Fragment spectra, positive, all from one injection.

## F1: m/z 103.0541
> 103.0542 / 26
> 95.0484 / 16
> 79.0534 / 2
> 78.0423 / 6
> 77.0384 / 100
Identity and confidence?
Ion formula C8H7+; adduct and structure open. Estimated probability 0.99. Eluted at 64 s.
Annotated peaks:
- 103.0542: C8H7+ precursor
- 77.0384: C6H5+ loss of C2H2

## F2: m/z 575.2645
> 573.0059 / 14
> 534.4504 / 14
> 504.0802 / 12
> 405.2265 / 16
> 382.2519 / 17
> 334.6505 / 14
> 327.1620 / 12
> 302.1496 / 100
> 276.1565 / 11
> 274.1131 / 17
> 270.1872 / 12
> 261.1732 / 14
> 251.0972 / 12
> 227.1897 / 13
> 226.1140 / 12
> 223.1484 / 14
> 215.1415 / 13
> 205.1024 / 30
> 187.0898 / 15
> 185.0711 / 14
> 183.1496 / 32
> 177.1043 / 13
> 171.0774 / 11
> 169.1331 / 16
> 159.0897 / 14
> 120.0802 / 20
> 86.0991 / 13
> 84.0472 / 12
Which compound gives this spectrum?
No annotation. Eluted at 180 s.

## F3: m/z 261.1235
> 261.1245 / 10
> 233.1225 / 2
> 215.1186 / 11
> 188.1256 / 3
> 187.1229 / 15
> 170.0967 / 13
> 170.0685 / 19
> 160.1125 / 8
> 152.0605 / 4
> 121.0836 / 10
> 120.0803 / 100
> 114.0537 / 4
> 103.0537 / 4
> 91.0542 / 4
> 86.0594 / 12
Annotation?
[M+H]+ of C14H16N2O3. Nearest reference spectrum cyclo(Phe-4-Hyp), O=C1NC(Cc2ccccc2)C(=O)N2CC(O)CC12; the fit is partial, so an isomer is as likely. The isomer cyclo(-L-Phe-D-6-Hyp) (O=C1C(Cc2ccccc2)NC(=O)C2(O)CCCN12) fits about as well. Compound class: Organic acids and derivatives > Carboxylic acids and derivatives. Eluted at 150 s.
Annotated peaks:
- 261.1245: C14H17N2O3+ precursor
- 215.1186: C13H15N2O+ loss of CH2O2
- 187.1229: C12H15N2+ loss of C2H2O3
- 170.0685: C7H10N2O3+•
- 120.0803: C8H10N+
- 103.0537: C8H7+

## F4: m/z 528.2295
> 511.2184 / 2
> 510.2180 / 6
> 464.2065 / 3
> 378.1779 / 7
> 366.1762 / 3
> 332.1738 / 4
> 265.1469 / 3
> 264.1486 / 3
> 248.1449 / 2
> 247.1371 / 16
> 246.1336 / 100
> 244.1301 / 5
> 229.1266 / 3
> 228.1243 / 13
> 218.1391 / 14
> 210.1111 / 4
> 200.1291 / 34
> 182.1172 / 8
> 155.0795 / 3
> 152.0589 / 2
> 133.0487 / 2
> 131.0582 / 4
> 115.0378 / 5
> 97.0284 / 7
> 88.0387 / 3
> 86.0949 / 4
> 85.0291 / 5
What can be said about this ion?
Ion formula C21H38NO14+; adduct and structure open. Estimated probability 0.97. Eluted at 56 s.
Annotated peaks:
- 510.2180: C21H36NO13+ loss of H2O
- 246.1336: C11H20NO5+
- 218.1391: C10H20NO4+
- 182.1172: C10H16NO2+
- 97.0284: C5H5O2+
- 85.0291: C4H5O2+

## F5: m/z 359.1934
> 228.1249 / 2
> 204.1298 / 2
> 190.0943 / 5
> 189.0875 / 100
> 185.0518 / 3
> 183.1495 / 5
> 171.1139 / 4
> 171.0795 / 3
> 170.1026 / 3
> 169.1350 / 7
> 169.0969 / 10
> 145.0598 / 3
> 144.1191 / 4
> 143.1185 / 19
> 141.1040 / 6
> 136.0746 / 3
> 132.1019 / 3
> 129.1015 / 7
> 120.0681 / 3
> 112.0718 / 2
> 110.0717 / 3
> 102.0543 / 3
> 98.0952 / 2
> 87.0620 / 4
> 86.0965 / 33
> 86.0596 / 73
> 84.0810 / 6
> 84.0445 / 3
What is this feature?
C15H27N4O6+; most likely C15H26N4O6 as [M+H]+. No structure assigned. Class: Carboxylic acids and derivatives. Estimated probability 0.95. Eluted at 79 s.
Annotated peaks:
- 189.0875: C7H13N2O4+
- 183.1495: C10H19N2O+
- 169.0969: C8H13N2O2+
- 143.1185: C7H15N2O+
- 129.1015: C6H13N2O+
- 86.0965: C5H12N+
- 86.0596: C4H8NO+
- 84.0810: C5H10N+
Possible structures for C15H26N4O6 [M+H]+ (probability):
- CC(C)CC(NC(=O)CN)C(=O)N1CC(O)CC1C(=O)NCC(=O)O (in silico), p=0.10
- CCC(C)C(NC(=O)CN)C(=O)N1CC(O)CC1C(=O)NCC(=O)O (in silico), p=0.04
- not listed, p=0.86

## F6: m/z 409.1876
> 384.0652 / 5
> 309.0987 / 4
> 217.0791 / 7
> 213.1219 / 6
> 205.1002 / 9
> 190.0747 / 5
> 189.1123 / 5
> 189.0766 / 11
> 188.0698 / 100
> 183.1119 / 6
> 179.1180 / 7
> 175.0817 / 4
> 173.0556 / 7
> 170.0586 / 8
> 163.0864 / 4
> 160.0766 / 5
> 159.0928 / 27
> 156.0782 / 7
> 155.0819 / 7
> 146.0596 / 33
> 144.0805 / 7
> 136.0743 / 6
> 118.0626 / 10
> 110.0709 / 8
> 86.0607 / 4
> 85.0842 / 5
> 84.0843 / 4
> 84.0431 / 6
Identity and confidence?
C22H25N4O4+; most likely C22H24N4O4 as [M+H]+. No structure assigned. Estimated probability 0.96. Eluted at 123 s.
Annotated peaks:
- 309.0987: C16H13N4O3+
- 205.1002: C16H13+
- 189.0766: C9H9N4O+
- 188.0698: C11H10NO2+
- 183.1119: C9H15N2O2+
- 179.1180: C10H15N2O+
- 175.0817: C5H11N4O3+
- 173.0556: C6H9N2O4+
- 163.0864: C9H11N2O+
- 155.0819: C7H11N2O2+
- 146.0596: C9H8NO+
- 144.0805: C10H10N+
- 110.0709: C5H8N3+
- 86.0607: C4H8NO+
Possible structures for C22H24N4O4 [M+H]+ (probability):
- NCC(=O)NC(Cc1ccccc1)C(=O)NC(Cc1c[nH]c2ccccc12)C(=O)O, p=0.12
- not listed, p=0.88

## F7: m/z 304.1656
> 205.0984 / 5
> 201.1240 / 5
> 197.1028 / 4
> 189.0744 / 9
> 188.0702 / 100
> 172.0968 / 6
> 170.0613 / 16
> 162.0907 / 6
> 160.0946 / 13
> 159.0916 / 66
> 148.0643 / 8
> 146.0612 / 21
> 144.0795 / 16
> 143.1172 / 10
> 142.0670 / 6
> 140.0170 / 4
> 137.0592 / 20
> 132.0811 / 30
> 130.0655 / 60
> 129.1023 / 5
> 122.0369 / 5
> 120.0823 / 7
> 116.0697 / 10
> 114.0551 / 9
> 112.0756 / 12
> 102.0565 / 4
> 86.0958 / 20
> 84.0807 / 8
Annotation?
C16H22N3O3+; most likely C16H21N3O3 as [M+H]+. No structure assigned. Class: Carboxylic acids and derivatives. Estimated probability 0.96. Eluted at 149 s.
Annotated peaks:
- 201.1240: C9H17N2O3+
- 188.0702: C11H10NO2+
- 172.0968: C8H14NO3+
- 162.0907: C10H12NO+
- 159.0916: C10H11N2+
- 143.1172: C7H15N2O+
- 137.0592: C8H9O2+
- 132.0811: C9H10N+
- 130.0655: C9H8N+
- 129.1023: C6H13N2O+
- 116.0697: C5H10NO2+
- 114.0551: C5H8NO2+
- 112.0756: C6H10NO+
- 86.0958: C5H12N+
- 84.0807: C5H10N+
Possible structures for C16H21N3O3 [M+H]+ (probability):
- Val-trp, CC(C)C(N)C(=O)NC(Cc1c[nH]c2ccccc12)C(=O)O, p=0.14
- tryptophylvaline, CC(C)C(NC(=O)C(N)Cc1c[nH]c2ccccc12)C(=O)O, p=0.10
- not listed, p=0.76

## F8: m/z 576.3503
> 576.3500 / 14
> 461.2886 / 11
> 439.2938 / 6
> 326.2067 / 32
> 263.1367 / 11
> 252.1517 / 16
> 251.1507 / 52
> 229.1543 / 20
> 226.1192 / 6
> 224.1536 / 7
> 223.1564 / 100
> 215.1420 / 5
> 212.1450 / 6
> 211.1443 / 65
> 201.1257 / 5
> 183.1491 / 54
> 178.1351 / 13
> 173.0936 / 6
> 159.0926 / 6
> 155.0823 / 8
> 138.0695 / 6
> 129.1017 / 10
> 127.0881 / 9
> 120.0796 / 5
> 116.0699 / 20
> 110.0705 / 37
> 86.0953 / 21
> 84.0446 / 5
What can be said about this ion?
C28H46N7O6+; most likely C28H45N7O6 as [M+H]+. No structure assigned. Class: Polypeptides. Estimated probability 0.96. Eluted at 150 s.
Annotated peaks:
- 576.3500: C28H46N7O6+ precursor
- 326.2067: C16H28N3O4+
- 251.1507: C12H19N4O2+
- 229.1543: C11H21N2O3+
- 226.1192: C10H16N3O3+
- 223.1564: C13H21NO2+•
- 215.1420: C15H19O+
- 211.1443: C11H19N2O2+
- 183.1491: C10H19N2O+
- 178.1351: C12H18O+•
- 155.0823: C7H11N2O2+
- 129.1017: C6H13N2O+
- 116.0699: C5H10NO2+
- 110.0705: C5H8N3+
- 84.0446: C4H6NO+
Possible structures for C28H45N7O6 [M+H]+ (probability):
- CC(C)CC(NC(=O)C1CCCN1C(=O)C(CC(C)C)NC(=O)C(N)Cc1cnc[nH]1)C(=O)N1CCCC1C(=O)O, p=0.13
- CCC(C)C(NC(=O)C1CCCN1C(=O)C(NC(=O)C(N)Cc1cnc[nH]1)C(C)CC)C(=O)N1CCCC1C(=O)O (in silico), p=0.04
- CCC(C)C(NC(=O)C(N)Cc1cnc[nH]1)C(=O)N1CCCC1C(=O)NC(CC(C)C)C(=O)N1CCCC1C(=O)O (in silico), p=0.03
- not listed, p=0.80

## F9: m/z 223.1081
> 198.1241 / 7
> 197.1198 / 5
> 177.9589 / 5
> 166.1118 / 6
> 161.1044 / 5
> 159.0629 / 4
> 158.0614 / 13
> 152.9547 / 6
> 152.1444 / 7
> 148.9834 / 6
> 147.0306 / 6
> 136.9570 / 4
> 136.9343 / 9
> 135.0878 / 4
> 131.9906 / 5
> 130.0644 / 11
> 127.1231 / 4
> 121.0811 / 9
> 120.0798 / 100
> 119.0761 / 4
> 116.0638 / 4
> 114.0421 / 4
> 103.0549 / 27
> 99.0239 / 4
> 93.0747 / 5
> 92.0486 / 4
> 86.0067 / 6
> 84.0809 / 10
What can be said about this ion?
C11H15N2O3+; most likely C11H14N2O3 as [M+H]+. No structure assigned. Class: Carboxylic acids and derivatives. Estimated probability 0.97. Eluted at 80 s.
Annotated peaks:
- 130.0644: C9H8N+ loss of C2H7NO3
- 120.0798: C8H10N+
- 103.0549: C8H7+
- 92.0486: C6H6N+
- 84.0809: C5H10N+

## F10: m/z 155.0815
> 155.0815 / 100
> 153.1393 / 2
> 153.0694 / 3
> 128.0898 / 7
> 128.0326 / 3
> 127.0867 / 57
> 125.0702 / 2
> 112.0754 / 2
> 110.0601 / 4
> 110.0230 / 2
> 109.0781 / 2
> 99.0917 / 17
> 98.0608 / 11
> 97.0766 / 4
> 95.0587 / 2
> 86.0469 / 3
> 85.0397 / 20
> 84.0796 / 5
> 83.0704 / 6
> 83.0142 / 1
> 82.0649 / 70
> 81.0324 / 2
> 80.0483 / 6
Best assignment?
Ion formula C7H11N2O2+; adduct and structure open. Class: Carboxylic acids and derivatives. Estimated probability 1.00. Eluted at 55 s.
Annotated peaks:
- 155.0815: C7H11N2O2+ precursor
- 127.0867: C6H11N2O+ loss of CO
- 110.0601: C6H8NO+ loss of CH3NO
- 99.0917: C5H11N2+ loss of C2O2
- 98.0608: C5H8NO+ loss of C2H3NO
- 97.0766: C5H9N2+ loss of C2H2O2
- 85.0397: C3H5N2O+ loss of C4H6O
- 82.0649: C5H8N+ loss of C2H3NO2

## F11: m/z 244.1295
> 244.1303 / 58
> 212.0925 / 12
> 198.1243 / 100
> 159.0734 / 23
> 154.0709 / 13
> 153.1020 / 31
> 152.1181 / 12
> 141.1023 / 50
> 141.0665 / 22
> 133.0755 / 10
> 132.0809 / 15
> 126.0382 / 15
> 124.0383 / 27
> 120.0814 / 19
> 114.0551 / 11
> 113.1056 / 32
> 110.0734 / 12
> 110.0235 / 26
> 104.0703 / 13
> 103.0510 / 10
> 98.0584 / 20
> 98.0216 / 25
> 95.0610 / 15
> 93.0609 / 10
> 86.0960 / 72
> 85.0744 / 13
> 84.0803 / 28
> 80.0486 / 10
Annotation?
Ion formula C10H18N3O4+; adduct and structure open. Class: Carboxylic acids and derivatives. Estimated probability 0.92. Eluted at 67 s.
Annotated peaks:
- 244.1303: C10H18N3O4+ precursor
- 198.1243: C9H16N3O2+ loss of CH2O2
- 153.1020: C8H13N2O+ loss of C2H5NO3
- 152.1181: C8H14N3+ loss of C2H4O4
- 141.1023: C7H13N2O+
- 141.0665: C6H9N2O2+
- 133.0755: C8H9N2+
- 132.0809: C9H10N+
- 124.0383: C6H6NO2+
- 120.0814: C8H10N+
- 114.0551: C5H8NO2+
- 110.0235: C5H4NO2+
- 104.0703: C4H10NO2+
- 103.0510: C3H7N2O2+
- 95.0610: C5H7N2+
- 86.0960: C5H12N+
- 84.0803: C5H10N+
- 80.0486: C5H6N+

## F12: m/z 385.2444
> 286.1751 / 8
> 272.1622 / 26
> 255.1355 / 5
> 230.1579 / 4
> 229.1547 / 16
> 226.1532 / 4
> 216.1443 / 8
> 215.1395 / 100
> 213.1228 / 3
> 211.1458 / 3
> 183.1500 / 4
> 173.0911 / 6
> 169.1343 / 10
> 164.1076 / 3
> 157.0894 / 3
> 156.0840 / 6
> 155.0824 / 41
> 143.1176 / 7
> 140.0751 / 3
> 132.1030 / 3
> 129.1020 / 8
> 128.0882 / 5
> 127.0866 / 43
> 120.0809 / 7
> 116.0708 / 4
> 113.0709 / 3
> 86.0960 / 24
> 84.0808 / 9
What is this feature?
C18H33N4O5+; most likely C18H32N4O5 as [M+H]+. No structure assigned. Class: Polypeptides. Estimated probability 0.99. Eluted at 146 s.
Annotated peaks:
- 286.1751: C13H24N3O4+ loss of C5H9NO
- 229.1547: C11H21N2O3+
- 215.1395: C10H19N2O3+
- 173.0911: C7H13N2O3+
- 169.1343: C9H17N2O+
- 143.1176: C7H15N2O+
- 129.1020: C6H13N2O+
- 127.0866: C6H11N2O+
- 120.0809: C8H10N+
- 116.0708: C5H10NO2+
- 86.0960: C5H12N+
- 84.0808: C5H10N+
Possible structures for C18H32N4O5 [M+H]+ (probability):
- CC(C)CC(N)C(=O)NCC(=O)N1CCCC1C(=O)NC(C(=O)O)C(C)C (in silico), p=0.09
- CCC(C)C(N)C(=O)NCC(=O)N1CCCC1C(=O)NC(C(=O)O)C(C)C (in silico), p=0.06
- not listed, p=0.85

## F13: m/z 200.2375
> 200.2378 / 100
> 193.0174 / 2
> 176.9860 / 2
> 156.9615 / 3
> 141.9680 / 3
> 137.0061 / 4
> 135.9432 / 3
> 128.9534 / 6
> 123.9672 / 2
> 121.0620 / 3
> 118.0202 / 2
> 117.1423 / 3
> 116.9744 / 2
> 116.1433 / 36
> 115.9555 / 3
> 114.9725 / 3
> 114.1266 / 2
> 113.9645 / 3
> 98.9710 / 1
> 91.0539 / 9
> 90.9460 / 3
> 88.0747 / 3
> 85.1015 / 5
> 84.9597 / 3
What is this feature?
Ion formula C13H30N+; adduct and structure open. Class: Organonitrogen compounds. Estimated probability 0.91. Eluted at 231 s.
Annotated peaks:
- 200.2378: C13H30N+ precursor
- 116.1433: C7H18N+ loss of C6H12
- 85.1015: C6H13+

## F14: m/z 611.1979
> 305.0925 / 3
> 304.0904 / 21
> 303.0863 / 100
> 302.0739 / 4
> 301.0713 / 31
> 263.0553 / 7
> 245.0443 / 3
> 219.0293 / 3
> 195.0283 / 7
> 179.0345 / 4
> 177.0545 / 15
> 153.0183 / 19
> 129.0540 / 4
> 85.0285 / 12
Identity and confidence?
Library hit: Hesperidin; C28H34O15; [M+H]+; COc1ccc(C2CC(=O)c3c(O)cc(OC4OC(COC5OC(C)C(O)C(O)C5O)C(O)C(O)C4O)cc3O2)cc1O. Ambiguous: Neohesperidin (COc1ccc(C2CC(=O)c3c(O)cc(OC4OC(CO)C(O)C(O)C4OC4OC(C)C(O)C(O)C4O)cc3O2)cc1O) fits too. Eluted at 170 s.
Annotated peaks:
- 303.0863: C16H15O6+
- 301.0713: C16H13O6+
- 263.0553: C13H11O6+
- 245.0443: C13H9O5+
- 219.0293: C11H7O5+
- 195.0283: C9H7O5+
- 179.0345: C9H7O4+
- 177.0545: C10H9O3+
- 153.0183: C7H5O4+
- 129.0540: C6H9O3+
- 85.0285: C4H5O2+

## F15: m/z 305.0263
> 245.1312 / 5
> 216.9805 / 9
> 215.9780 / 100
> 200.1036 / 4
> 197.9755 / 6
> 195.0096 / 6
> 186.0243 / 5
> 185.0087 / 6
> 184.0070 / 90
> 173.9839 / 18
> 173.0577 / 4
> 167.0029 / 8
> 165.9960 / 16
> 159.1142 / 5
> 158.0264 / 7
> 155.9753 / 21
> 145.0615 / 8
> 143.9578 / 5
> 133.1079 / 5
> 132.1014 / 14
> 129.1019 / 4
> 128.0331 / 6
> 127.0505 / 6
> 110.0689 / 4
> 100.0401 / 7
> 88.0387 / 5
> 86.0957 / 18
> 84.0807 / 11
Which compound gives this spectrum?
C10H13N2O5S2+; most likely C10H12N2O5S2 as [M+H]+. No structure assigned. Class: Carboxylic acids and derivatives. Estimated probability 0.92. Eluted at 114 s.
Annotated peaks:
- 215.9780: C7H6NO3S2+ loss of C3H7NO2
- 184.0070: C7H6NO3S+
- 165.9960: C7H4NO2S+
- 158.0264: C6H8NO2S+
- 145.0615: C5H9N2O3+
- 143.9578: C4H2NOS2+
- 128.0331: C5H6NO3+
- 127.0505: C5H7N2O2+
- 100.0401: C4H6NO2+
- 88.0387: C3H6NO2+
- 84.0807: C5H10N+
Possible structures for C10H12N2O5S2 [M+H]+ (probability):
- NC(CSCCC(=O)c1nc(C(=O)O)cs1)C(=O)O (in silico), p=0.22
- not listed, p=0.78

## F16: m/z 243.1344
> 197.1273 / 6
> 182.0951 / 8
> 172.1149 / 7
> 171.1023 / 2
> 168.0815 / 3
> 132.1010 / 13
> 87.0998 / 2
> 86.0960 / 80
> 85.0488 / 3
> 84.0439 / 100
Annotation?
Ion formula C11H19N2O4+; adduct and structure open. Class: Carboxylic acids and derivatives. Estimated probability 1.00. Eluted at 152 s.
Annotated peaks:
- 197.1273: C10H17N2O2+ loss of CH2O2
- 132.1010: C6H14NO2+
- 86.0960: C5H12N+
- 84.0439: C4H6NO+

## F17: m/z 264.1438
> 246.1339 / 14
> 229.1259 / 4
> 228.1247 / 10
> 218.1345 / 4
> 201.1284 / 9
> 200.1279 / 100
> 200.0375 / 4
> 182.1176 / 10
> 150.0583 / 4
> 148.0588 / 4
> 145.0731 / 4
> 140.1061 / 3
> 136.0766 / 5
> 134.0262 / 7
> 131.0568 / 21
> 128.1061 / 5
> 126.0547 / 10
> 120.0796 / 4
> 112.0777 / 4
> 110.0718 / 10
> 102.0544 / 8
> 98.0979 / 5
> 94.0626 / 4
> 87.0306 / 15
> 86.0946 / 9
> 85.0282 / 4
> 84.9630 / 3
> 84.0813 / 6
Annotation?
C11H22NO6+; most likely C11H21NO6 as [M+H]+. No structure assigned. Class: Carboxylic acids and derivatives. Estimated probability 0.93. Eluted at 56 s.
Annotated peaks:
- 246.1339: C11H20NO5+ loss of H2O
- 200.1279: C10H18NO3+ loss of CH2O2 + H2O
- 182.1176: C10H16NO2+ loss of CH6O4
- 128.1061: C7H14NO+
- 126.0547: C6H8NO2+
- 102.0544: C4H8NO2+
- 85.0282: C4H5O2+
- 84.0813: C5H10N+
Possible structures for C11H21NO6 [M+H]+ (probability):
- CC(C)CC(NCC(=O)C(O)C(O)CO)C(=O)O, p=0.19
- CC(C)CC(NCC1(O)OCC(O)C1O)C(=O)O (in silico), p=0.16
- not listed, p=0.65

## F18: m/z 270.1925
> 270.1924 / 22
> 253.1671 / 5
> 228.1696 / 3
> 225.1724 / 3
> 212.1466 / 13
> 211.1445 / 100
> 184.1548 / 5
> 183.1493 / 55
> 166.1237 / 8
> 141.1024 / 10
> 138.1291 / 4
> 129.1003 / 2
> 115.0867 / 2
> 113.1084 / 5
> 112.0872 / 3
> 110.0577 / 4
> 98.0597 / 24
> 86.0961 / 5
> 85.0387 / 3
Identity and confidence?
C12H24N5O2+; most likely C12H23N5O2 as [M+H]+. No structure assigned. Class: Carboxylic acids and derivatives. Estimated probability 0.97. Eluted at 107 s.
Annotated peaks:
- 270.1924: C12H24N5O2+ precursor
- 211.1445: C11H19N2O2+ loss of CH5N3
- 183.1493: C10H19N2O+ loss of C2H5N3O
- 141.1024: C7H13N2O+
- 98.0597: C5H8NO+
- 86.0961: C5H12N+
Possible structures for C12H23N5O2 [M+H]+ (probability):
- cyclo(L-Leu-Arg), CC(C)CC1NC(=O)C(CCCNC(=N)N)NC1=O, p=0.44
- CCC(C)C1NC(=O)C(CCCNC(=N)N)NC1=O (in silico), p=0.07
- not listed, p=0.49

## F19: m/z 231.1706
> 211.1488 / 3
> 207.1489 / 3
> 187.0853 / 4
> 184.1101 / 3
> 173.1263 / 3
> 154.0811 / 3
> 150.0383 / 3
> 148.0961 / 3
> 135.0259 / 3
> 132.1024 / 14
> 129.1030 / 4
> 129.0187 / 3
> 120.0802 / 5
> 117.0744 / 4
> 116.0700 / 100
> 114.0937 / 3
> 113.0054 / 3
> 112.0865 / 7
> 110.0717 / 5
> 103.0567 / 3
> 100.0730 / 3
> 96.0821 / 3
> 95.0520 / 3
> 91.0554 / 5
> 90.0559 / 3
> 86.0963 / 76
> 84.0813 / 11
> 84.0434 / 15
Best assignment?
C11H23N2O3+; most likely C11H22N2O3 as [M+H]+. No structure assigned. Class: Carboxylic acids and derivatives. Estimated probability 0.93. Eluted at 136 s.
Annotated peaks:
- 132.1024: C6H14NO2+ loss of C5H9NO
- 120.0802: C8H10N+
- 116.0700: C5H10NO2+
- 86.0963: C5H12N+
- 84.0813: C5H10N+
- 84.0434: C4H6NO+

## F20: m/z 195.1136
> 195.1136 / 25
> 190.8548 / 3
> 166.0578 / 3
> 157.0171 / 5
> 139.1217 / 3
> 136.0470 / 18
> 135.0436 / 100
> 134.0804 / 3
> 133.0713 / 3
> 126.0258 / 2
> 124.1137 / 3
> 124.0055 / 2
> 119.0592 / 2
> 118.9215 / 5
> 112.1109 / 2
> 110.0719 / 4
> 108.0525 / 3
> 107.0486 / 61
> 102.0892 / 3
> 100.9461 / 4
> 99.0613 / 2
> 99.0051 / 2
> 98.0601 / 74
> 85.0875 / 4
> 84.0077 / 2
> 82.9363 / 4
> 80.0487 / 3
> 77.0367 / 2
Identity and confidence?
Ion formula C10H15N2O2+; adduct and structure open. Estimated probability 1.00. Eluted at 133 s.
Annotated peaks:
- 195.1136: C10H15N2O2+ precursor
- 135.0436: C8H7O2+ loss of C2H8N2
- 107.0486: C7H7O+ loss of C3H8N2O
- 98.0601: C5H8NO+ loss of C5H7NO

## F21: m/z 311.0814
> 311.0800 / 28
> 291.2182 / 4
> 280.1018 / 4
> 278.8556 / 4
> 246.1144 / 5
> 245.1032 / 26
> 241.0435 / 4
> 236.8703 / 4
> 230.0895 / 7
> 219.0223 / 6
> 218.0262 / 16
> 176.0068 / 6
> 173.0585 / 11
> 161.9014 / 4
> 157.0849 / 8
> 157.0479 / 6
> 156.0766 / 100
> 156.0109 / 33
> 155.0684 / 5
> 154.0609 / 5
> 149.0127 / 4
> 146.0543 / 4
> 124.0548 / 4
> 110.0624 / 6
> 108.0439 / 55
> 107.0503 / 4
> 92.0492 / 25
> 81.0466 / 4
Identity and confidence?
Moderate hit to Sulfadimethoxine, COc1cc(NS(=O)(=O)c2ccc(N)cc2)nc(OC)n1; C12H14N4O4S as [M+H]+. The formula is firmer than the structure. Ambiguous: Sulfadoxine (COc1ncnc(NS(=O)(=O)c2ccc(N)cc2)c1OC) fits too. Eluted at 202 s.
Annotated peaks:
- 311.0800: C12H15N4O4S+ precursor
- 245.1032: C12H13N4O2+ loss of H2O2S
- 218.0262: C11H8NO2S+ loss of CH7N3O2
- 156.0766: C6H10N3O2+
- 156.0109: C6H6NO2S+
- 154.0609: C6H8N3O2+
- 108.0439: C6H6NO+
- 92.0492: C6H6N+

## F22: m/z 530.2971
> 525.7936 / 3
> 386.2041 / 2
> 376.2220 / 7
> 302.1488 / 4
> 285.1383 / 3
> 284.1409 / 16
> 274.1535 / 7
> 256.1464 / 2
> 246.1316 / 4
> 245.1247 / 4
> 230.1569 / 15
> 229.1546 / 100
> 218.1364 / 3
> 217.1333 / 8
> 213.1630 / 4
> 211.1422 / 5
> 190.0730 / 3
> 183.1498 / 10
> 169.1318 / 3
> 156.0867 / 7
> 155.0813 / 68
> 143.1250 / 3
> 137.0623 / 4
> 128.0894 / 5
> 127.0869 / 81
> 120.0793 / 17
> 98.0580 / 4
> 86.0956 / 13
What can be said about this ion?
C27H40N5O6+; most likely C27H39N5O6 as [M+H]+. No structure assigned. Class: Polypeptides. Estimated probability 0.95. Eluted at 169 s.
Annotated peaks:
- 376.2220: C20H30N3O4+
- 302.1488: C16H20N3O3+
- 284.1409: C18H20O3+•
- 274.1535: C15H20N3O2+
- 229.1546: C11H21N2O3+
- 217.1333: C13H17N2O+
- 183.1498: C10H19N2O+
- 155.0813: C7H11N2O2+
- 127.0869: C6H11N2O+
- 86.0956: C5H12N+
Possible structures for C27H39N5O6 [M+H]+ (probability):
- CCC(C)C(NC(=O)C1CCCN1C(=O)C(Cc1ccccc1)NC(=O)C1CCCN1C(=O)CN)C(=O)O, p=0.49
- CC(C)CC(NC(=O)C1CCCN1C(=O)C(Cc1ccccc1)NC(=O)C1CCCN1C(=O)CN)C(=O)O, p=0.21
- not listed, p=0.30

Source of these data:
Acquired on: maXis
Preparation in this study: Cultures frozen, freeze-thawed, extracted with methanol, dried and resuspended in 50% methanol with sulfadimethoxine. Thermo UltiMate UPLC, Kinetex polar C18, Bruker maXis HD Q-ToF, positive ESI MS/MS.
Extract: methanol
Run type: medium control
Time: 72 h anaerobic incubation
Method: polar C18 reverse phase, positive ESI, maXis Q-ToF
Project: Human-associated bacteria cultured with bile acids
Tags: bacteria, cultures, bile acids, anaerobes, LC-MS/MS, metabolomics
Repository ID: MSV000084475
